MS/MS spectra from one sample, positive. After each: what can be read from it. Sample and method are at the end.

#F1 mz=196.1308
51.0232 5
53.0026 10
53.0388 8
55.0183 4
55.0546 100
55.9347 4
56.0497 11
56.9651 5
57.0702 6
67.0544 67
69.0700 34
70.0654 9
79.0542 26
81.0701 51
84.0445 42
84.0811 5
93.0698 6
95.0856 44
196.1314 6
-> Ion formula C9H19NNaO2+; adduct and structure open. Another ion of the same compound would help confirm this. RT = 357 s.
Peaks:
- 196.1314 C9H19NNaO2+ precursor
- 95.0856 C7H11+ (C2H8NNaO2 lost)
- 93.0698 C7H9+ (C2H10NNaO2 lost)
- 84.0811 C5H10N+ (C4H9NaO2 lost)
- 84.0445 C4H6NO+ (C5H13NaO lost)
- 81.0701 C6H9+ (C3H10NNaO2 lost)
- 79.0542 C6H7+ (C3H12NNaO2 lost)
- 70.0654 C4H8N+ (C5H11NaO2 lost)
- 69.0700 C5H9+ (C4H10NNaO2 lost)
- 67.0544 C5H7+ (C4H12NNaO2 lost)
- 57.0702 C4H9+ (C5H10NNaO2 lost)
- 56.0497 C3H6N+ (C6H13NaO2 lost)
- 55.0546 C4H7+ (C5H12NNaO2 lost)
- 55.0183 C3H3O+ (C6H16NNaO lost)
- 53.0388 C4H5+ (C5H14NNaO2 lost)
- 53.0026 C3HO+ (C6H18NNaO lost)
- 51.0232 C4H3+ (C5H16NNaO2 lost)

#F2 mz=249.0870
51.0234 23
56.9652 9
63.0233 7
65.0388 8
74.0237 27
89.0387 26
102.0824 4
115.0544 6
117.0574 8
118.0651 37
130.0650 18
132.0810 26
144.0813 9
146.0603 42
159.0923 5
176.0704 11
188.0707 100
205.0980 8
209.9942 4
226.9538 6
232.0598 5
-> Ion C12H13N2O4+, likely [M+H]+ of C12H12N2O4; structure open. RT = 274 s.
Possible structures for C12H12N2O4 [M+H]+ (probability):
- 0.30 3-(2-amino-2-carboxyethyl)indole-1-carboxylic acid, NC(Cc1cn(C(=O)O)c2ccccc12)C(=O)O
- 0.30 2-(carboxyamino)-3-(1H-indol-3-yl)propanoic acid, O=C(O)NC(Cc1c[nH]c2ccccc12)C(=O)O
- 0.40 something else
Peaks:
- 232.0598 C12H10NO4+ (NH3 lost)
- 205.0980 C11H13N2O2+ (CO2 lost)
- 188.0707 C11H10NO2+ (CH3NO2 lost)
- 176.0704 C10H10NO2+ (C2H3NO2 lost)
- 159.0923 C10H11N2+ (C2H2O4 lost)
- 146.0603 C9H8NO+ (C3H5NO3 lost)
- 144.0813 C10H10N+ (C2H3NO4 lost)
- 132.0810 C9H10N+ (C3H3NO4 lost)
- 130.0650 C9H8N+ (C3H5NO4 lost)
- 118.0651 C8H8N+ (C4H5NO4 lost)
- 115.0544 C9H7+ (C3H6N2O4 lost)
- 89.0387 C7H5+ (C5H8N2O4 lost)
- 74.0237 C2H4NO2+ (C10H9NO2 lost)
- 65.0388 C5H5+ (C7H8N2O4 lost)
- 63.0233 C5H3+ (C7H10N2O4 lost)
- 51.0234 C4H3+ (C8H10N2O4 lost)

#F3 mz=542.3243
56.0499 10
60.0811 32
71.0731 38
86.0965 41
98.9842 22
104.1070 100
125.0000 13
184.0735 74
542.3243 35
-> Ion formula C28H49NO7P+; adduct and structure open. Likely class: Glycerophospholipids. RT = 714 s.
Peaks:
- 542.3243 C28H49NO7P+ precursor
- 184.0735 C5H15NO4P+
- 125.0000 C2H6O4P+
- 104.1070 C5H14NO+
- 98.9842 H4O4P+
- 86.0965 C5H12N+
- 60.0811 C3H10N+
- 56.0499 C3H6N+

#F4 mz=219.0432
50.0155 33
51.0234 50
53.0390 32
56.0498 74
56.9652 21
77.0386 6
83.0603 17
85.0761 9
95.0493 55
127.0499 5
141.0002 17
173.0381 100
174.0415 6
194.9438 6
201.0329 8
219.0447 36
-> Level 4: C7H10N2O4S | [M+H]+. RT = 181 s.
Peaks:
- 219.0447 C7H11N2O4S+ precursor
- 201.0329 C7H9N2O3S+ (H2O lost)
- 173.0381 C6H9N2O2S+ (CH2O2 lost)
- 141.0002 C6H5O2S+ (CH6N2O2 lost)
- 127.0499 C5H7N2O2+ (C2H4O2S lost)
- 95.0493 C6H7O+ (CH4N2O3S lost)
- 85.0761 C4H9N2+ (C3H2O4S lost)
- 83.0603 C4H7N2+ (C3H4O4S lost)
- 77.0386 C6H5+ (CH6N2O4S lost)
- 56.0498 C3H6N+ (C4H5NO4S lost)
- 53.0390 C4H5+ (C3H6N2O4S lost)
- 51.0234 C4H3+ (C3H8N2O4S lost)
- 50.0155 C4H2+•

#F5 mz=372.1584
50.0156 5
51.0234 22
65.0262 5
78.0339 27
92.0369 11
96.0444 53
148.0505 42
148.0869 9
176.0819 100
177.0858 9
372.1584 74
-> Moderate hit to Trazodone, c1ccc(Cl)cc1N1CCN(CCCn2nc3ccccn3c2=O)CC1; C19H22ClN5O as [M+H]+. The formula is firmer than the structure. Belongs to Diazinanes. RT = 447 s.
Peaks:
- 372.1584 C19H23ClN5O+ precursor
- 176.0819 C9H10N3O+ (C10H13ClN2 lost)
- 148.0869 C8H10N3+
- 148.0505 C7H6N3O+
- 96.0444 C5H6NO+
- 92.0369 C5H4N2+•
- 78.0339 C5H4N+
- 51.0234 C4H3+

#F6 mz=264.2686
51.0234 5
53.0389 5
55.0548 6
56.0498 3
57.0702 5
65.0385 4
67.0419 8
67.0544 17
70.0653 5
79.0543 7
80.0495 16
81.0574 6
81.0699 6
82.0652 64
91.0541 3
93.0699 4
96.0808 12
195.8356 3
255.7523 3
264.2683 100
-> Ion formula C18H34N+; adduct and structure open. RT = 685 s.
Peaks:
- 264.2683 C18H34N+ precursor
- 96.0808 C6H10N+ (C12H24 lost)
- 93.0699 C7H9+ (C11H25N lost)
- 91.0541 C7H7+ (C11H27N lost)
- 82.0652 C5H8N+ (C13H26 lost)
- 81.0699 C6H9+ (C12H25N lost)
- 80.0495 C5H6N+ (C13H28 lost)
- 79.0543 C6H7+ (C12H27N lost)
- 70.0653 C4H8N+ (C14H26 lost)
- 67.0544 C5H7+ (C13H27N lost)
- 65.0385 C5H5+ (C13H29N lost)
- 57.0702 C4H9+
- 56.0498 C3H6N+
- 55.0548 C4H7+
- 53.0389 C4H5+
- 51.0234 C4H3+

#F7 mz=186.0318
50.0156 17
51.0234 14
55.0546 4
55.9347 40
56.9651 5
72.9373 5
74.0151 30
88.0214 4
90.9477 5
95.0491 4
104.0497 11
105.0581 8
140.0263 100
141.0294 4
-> Ion C8H9ClNO2+, likely [M+H]+ of C8H8ClNO2; structure open. RT = 500 s.
Possible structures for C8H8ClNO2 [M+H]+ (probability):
- 0.28 2-(4-chloroanilino)acetic acid, O=C(O)CNc1ccc(Cl)cc1
- 0.04 2-(3-chloroanilino)acetic acid, O=C(O)CNc1cccc(Cl)c1
- 0.68 something else
Peaks:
- 140.0263 C7H7ClN+ (CH2O2 lost)
- 104.0497 C7H6N+ (CH3ClO2 lost)
- 95.0491 C6H7O+ (C2H2ClNO lost)
- 55.0546 C4H7+ (C4H2ClNO2 lost)
- 51.0234 C4H3+ (C4H6ClNO2 lost)
- 50.0156 C4H2+•

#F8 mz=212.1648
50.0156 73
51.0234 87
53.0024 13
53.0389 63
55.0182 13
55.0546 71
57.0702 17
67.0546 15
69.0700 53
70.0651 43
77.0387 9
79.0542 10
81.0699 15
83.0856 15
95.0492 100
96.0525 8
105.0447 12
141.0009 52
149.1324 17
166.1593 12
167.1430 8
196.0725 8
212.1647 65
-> Ion formula C12H22NO2+; adduct and structure open. Another ion of the same compound would help confirm this. RT = 491 s.
Peaks:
- 212.1647 C12H22NO2+ precursor
- 167.1430 C11H19O+ (CH3NO lost)
- 166.1593 C11H20N+ (CH2O2 lost)
- 149.1324 C11H17+ (CH5NO2 lost)
- 95.0492 C6H7O+ (C6H15NO lost)
- 83.0856 C6H11+ (C6H11NO2 lost)
- 81.0699 C6H9+ (C6H13NO2 lost)
- 79.0542 C6H7+ (C6H15NO2 lost)
- 77.0387 C6H5+ (C6H17NO2 lost)
- 70.0651 C4H8N+ (C8H14O2 lost)
- 69.0700 C5H9+ (C7H13NO2 lost)
- 67.0546 C5H7+ (C7H15NO2 lost)
- 57.0702 C4H9+ (C8H13NO2 lost)
- 55.0546 C4H7+ (C8H15NO2 lost)
- 55.0182 C3H3O+ (C9H19NO lost)
- 53.0389 C4H5+ (C8H17NO2 lost)
- 53.0024 C3HO+ (C9H21NO lost)
- 51.0234 C4H3+ (C8H19NO2 lost)
- 50.0156 C4H2+•

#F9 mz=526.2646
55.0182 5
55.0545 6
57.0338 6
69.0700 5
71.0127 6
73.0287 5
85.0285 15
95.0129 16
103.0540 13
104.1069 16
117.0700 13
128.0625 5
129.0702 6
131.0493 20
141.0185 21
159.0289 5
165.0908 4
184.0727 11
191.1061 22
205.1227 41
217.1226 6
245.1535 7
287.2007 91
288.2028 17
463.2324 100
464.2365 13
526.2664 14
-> Ion C26H40NO10+, likely [M+NH4]+ of C26H36O10; structure open. RT = 615 s.
Peaks:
- 526.2664 C26H40NO10+ precursor
- 463.2324 C25H35O8+ (CH5NO2 lost)
- 287.2007 C19H27O2+
- 245.1535 C16H21O2+
- 217.1226 C14H17O2+
- 205.1227 C13H17O2+
- 191.1061 C12H15O2+
- 184.0727 C9H12O4+•
- 165.0908 C10H13O2+
- 159.0289 C6H7O5+
- 141.0185 C6H5O4+
- 131.0493 C9H7O+
- 129.0702 C10H9+
- 117.0700 C9H9+
- 103.0540 C8H7+
- 95.0129 C5H3O2+
- 85.0285 C4H5O2+
- 73.0287 C3H5O2+
- 71.0127 C3H3O2+
- 69.0700 C5H9+
- 57.0338 C3H5O+
- 55.0545 C4H7+
- 55.0182 C3H3O+

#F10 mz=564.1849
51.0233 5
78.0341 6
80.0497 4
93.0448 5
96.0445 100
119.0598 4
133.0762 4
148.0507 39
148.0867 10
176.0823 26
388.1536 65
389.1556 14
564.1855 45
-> Ion C25H31ClN5O8+, likely [M+H]+ of C25H30ClN5O8; structure open. Likely class: Diazinanes. RT = 291 s.
Possible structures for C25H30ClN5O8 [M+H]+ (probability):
- 0.17 O=C(O)C1OC(Oc2ccc(N3CCN(CCCn4nc5ccccn5c4=O)CC3)cc2Cl)C(O)C(O)C1O (in silico)
- 0.83 something else
Peaks:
- 564.1855 C25H31ClN5O8+ precursor
- 388.1536 C19H23ClN5O2+ (C6H8O6 lost)
- 176.0823 C9H10N3O+
- 148.0867 C8H10N3+
- 148.0507 C7H6N3O+
- 133.0762 C8H9N2+
- 119.0598 C7H7N2+
- 96.0445 C5H6NO+
- 93.0448 C5H5N2+
- 80.0497 C5H6N+
- 78.0341 C5H4N+
- 51.0233 C4H3+

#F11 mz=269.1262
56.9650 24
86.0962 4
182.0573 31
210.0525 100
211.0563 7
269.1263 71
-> Ion formula C14H18N2NaO2+; adduct and structure open. Another ion of the same compound would help confirm this. RT = 295 s.
Peaks:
- 269.1263 C14H18N2NaO2+ precursor
- 210.0525 C11H9NNaO2+ (C3H9N lost)
- 182.0573 C10H9NNaO+ (C4H9NO lost)
- 86.0962 C5H12N+ (C9H6NNaO2 lost)

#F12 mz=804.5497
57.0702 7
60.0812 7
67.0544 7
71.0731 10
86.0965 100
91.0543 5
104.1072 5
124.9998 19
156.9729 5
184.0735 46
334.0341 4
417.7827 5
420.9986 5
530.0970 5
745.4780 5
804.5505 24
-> Ion C46H79NO8P+, likely [M+H]+ of C46H78NO8P; structure open. Likely class: Glycerophospholipids. RT = 841 s.
Peaks:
- 804.5505 C46H79NO8P+ precursor
- 745.4780 C43H70O8P+ (C3H9N lost)
- 184.0735 C5H15NO4P+
- 124.9998 C2H6O4P+
- 104.1072 C5H14NO+
- 91.0543 C7H7+
- 86.0965 C5H12N+
- 67.0544 C5H7+
- 60.0812 C3H10N+
- 57.0702 C4H9+

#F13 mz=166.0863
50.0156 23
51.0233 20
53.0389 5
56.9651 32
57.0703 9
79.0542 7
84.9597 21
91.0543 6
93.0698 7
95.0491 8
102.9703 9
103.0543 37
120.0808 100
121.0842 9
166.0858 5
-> Ion C9H12NO2+, likely [M+H]+ of C9H11NO2; structure open. RT = 182 s.
Possible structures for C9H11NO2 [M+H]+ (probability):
- 0.28 Phenylalanine, NC(Cc1ccccc1)C(=O)O
- 0.72 something else
Peaks:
- 166.0858 C9H12NO2+ precursor
- 120.0808 C8H10N+ (CH2O2 lost)
- 103.0543 C8H7+ (CH5NO2 lost)
- 95.0491 C6H7O+ (C3H5NO lost)
- 93.0698 C7H9+ (C2H3NO2 lost)
- 91.0543 C7H7+ (C2H5NO2 lost)
- 79.0542 C6H7+ (C3H5NO2 lost)
- 57.0703 C4H9+ (C5H3NO2 lost)
- 53.0389 C4H5+ (C5H7NO2 lost)
- 51.0233 C4H3+ (C5H9NO2 lost)
- 50.0156 C4H2+•

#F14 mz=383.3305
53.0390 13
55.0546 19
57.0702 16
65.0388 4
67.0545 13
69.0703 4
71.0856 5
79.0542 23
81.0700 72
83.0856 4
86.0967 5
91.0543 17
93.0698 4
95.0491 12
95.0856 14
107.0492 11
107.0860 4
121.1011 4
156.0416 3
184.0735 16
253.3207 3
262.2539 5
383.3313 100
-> Ion formula probably C27H43O+. RT = 926 s.
Possible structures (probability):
- 0.12 CC(C)CCCC(C)C1CCC2C3C=CC4(OO)CC(O)CCC4(C)C3CCC12C as [M+H-2H2O]+
- 0.11 CC(C)CCCC(C)C1CCC2C3C(C=O)=C4C=CCCC4(C)C3CCC12C as [M+H]+
- 0.08 CC(C)CCCC(C)C1CCC2C3C=CC4CC(=O)C=CC4(C)C3CCC12C as [M+H]+
- 0.03 Secosterol-B, CC(C)CCCC(C)C1CCC2C3C(CCC12C)C1(C)CCC(O)CC1(O)C3C=O as [M+H-2H2O]+
- 0.66 something else
Peaks:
- 383.3313 C27H43O+ precursor
- 121.1011 C9H13+
- 107.0860 C8H11+
- 107.0492 C7H7O+
- 95.0856 C7H11+
- 95.0491 C6H7O+
- 93.0698 C7H9+
- 91.0543 C7H7+
- 83.0856 C6H11+
- 81.0700 C6H9+
- 79.0542 C6H7+
- 71.0856 C5H11+
- 69.0703 C5H9+
- 67.0545 C5H7+
- 65.0388 C5H5+
- 57.0702 C4H9+
- 55.0546 C4H7+
- 53.0390 C4H5+

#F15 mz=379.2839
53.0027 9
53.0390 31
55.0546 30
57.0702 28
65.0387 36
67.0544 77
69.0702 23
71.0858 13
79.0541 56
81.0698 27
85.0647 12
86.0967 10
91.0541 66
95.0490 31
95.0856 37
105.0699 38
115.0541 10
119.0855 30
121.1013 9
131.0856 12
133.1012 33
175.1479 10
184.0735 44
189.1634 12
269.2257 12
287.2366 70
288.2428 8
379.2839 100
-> The ion is best explained as C23H39O4+. RT = 865 s.
Peaks:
- 379.2839 C23H39O4+ precursor
- 287.2366 C20H31O+ (C3H8O3 lost)
- 269.2257 C20H29+ (C3H10O4 lost)
- 189.1634 C14H21+ (C9H18O4 lost)
- 184.0735 C9H12O4+•
- 175.1479 C13H19+
- 133.1012 C10H13+
- 131.0856 C10H11+
- 121.1013 C9H13+
- 119.0855 C9H11+
- 115.0541 C9H7+
- 105.0699 C8H9+
- 95.0856 C7H11+
- 95.0490 C6H7O+
- 91.0541 C7H7+
- 85.0647 C5H9O+
- 81.0698 C6H9+
- 79.0541 C6H7+
- 71.0858 C5H11+
- 69.0702 C5H9+
- 67.0544 C5H7+
- 65.0387 C5H5+
- 57.0702 C4H9+
- 55.0546 C4H7+
- 53.0390 C4H5+
- 53.0027 C3HO+

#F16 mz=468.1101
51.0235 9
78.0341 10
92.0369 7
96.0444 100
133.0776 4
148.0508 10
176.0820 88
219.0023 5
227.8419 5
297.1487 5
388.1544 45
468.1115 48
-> Ion C19H23ClN5O5S+, likely [M+H]+ of C19H22ClN5O5S; structure open. Likely class: Diazinanes. RT = 326 s.
Possible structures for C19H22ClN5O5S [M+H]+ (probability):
- 0.14 O=c1n(CCCN2CCN(c3ccc(OS(=O)(=O)O)c(Cl)c3)CC2)nc2ccccn12 (in silico)
- 0.07 O=c1n(CCCN2CCN(c3ccc(Cl)c(OS(=O)(=O)O)c3)CC2)nc2ccccn12 (in silico)
- 0.79 something else
Peaks:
- 468.1115 C19H23ClN5O5S+ precursor
- 388.1544 C19H23ClN5O2+ (SO3 lost)
- 176.0820 C9H10N3O+
- 148.0508 C7H6N3O+
- 133.0776 C7H14Cl+
- 96.0444 C5H6NO+
- 78.0341 C5H4N+
- 51.0235 C4H3+

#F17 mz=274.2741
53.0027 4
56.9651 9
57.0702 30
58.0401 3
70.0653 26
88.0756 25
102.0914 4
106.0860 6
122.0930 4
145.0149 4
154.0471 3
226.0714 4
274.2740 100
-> Ion formula C16H36NO2+; adduct and structure open. RT = 641 s.
Possible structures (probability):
- 0.32 Lauryldiethanolamine, CCCCCCCCCCCCN(CCO)CCO as [M+H]+
- 0.05 2-[2-ethyldecyl(2-hydroxyethyl)amino]ethanol, CCCCCCCCC(CC)CN(CCO)CCO as [M+H]+
- 0.04 Palmitic acid, CCCCCCCCCCCCCCCC(=O)O as [M+NH4]+
- 0.59 something else
Peaks:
- 274.2740 C16H36NO2+ precursor
- 106.0860 C4H12NO2+ (C12H24 lost)
- 102.0914 C5H12NO+ (C11H24O lost)
- 88.0756 C4H10NO+ (C12H26O lost)
- 70.0653 C4H8N+
- 57.0702 C4H9+

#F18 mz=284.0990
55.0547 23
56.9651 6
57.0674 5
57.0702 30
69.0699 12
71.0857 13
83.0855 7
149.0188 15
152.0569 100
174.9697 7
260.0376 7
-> Ion C10H14N5O5+, likely [M+H]+ of C10H13N5O5; structure open. RT = 125 s.
Possible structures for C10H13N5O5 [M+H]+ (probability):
- 0.33 Guanosine, Nc1nc2c(ncn2C2OC(CO)C(O)C2O)c(=O)[nH]1
- 0.03 Crotonoside, Nc1nc(O)nc2c1ncn2C1OC(CO)C(O)C1O
- 0.64 something else
Peaks:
- 152.0569 C5H6N5O+ (C5H8O4 lost)
- 149.0188 C3H5N2O5+ (C7H9N3 lost)
- 83.0855 C6H11+
- 71.0857 C5H11+
- 69.0699 C5H9+
- 57.0702 C4H9+
- 55.0547 C4H7+

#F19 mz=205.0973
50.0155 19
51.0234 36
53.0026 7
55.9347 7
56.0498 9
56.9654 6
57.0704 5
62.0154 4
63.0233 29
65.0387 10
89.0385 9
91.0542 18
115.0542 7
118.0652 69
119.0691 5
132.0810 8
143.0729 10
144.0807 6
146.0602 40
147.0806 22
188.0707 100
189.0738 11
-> Ion formula C11H13N2O2+; adduct and structure open. Likely class: Indoles and derivatives. RT = 266 s.
Peaks:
- 188.0707 C11H10NO2+ (NH3 lost)
- 147.0806 C10H11O+ (CH2N2O lost)
- 146.0602 C9H8NO+ (C2H5NO lost)
- 144.0807 C10H10N+ (CH3NO2 lost)
- 143.0729 C10H9N+•
- 132.0810 C9H10N+ (C2H3NO2 lost)
- 118.0652 C8H8N+ (C3H5NO2 lost)
- 115.0542 C9H7+ (C2H6N2O2 lost)
- 91.0542 C7H7+ (C4H6N2O2 lost)
- 89.0385 C7H5+ (C4H8N2O2 lost)
- 65.0387 C5H5+ (C6H8N2O2 lost)
- 63.0233 C5H3+ (C6H10N2O2 lost)
- 57.0704 C4H9+ (C7H4N2O2 lost)
- 56.0498 C3H6N+ (C8H7NO2 lost)
- 53.0026 C3HO+ (C8H12N2O lost)
- 51.0234 C4H3+ (C7H10N2O2 lost)
- 50.0155 C4H2+•

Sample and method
Organism: Homo sapiens
Mass spectrometer: Q Exactive
Study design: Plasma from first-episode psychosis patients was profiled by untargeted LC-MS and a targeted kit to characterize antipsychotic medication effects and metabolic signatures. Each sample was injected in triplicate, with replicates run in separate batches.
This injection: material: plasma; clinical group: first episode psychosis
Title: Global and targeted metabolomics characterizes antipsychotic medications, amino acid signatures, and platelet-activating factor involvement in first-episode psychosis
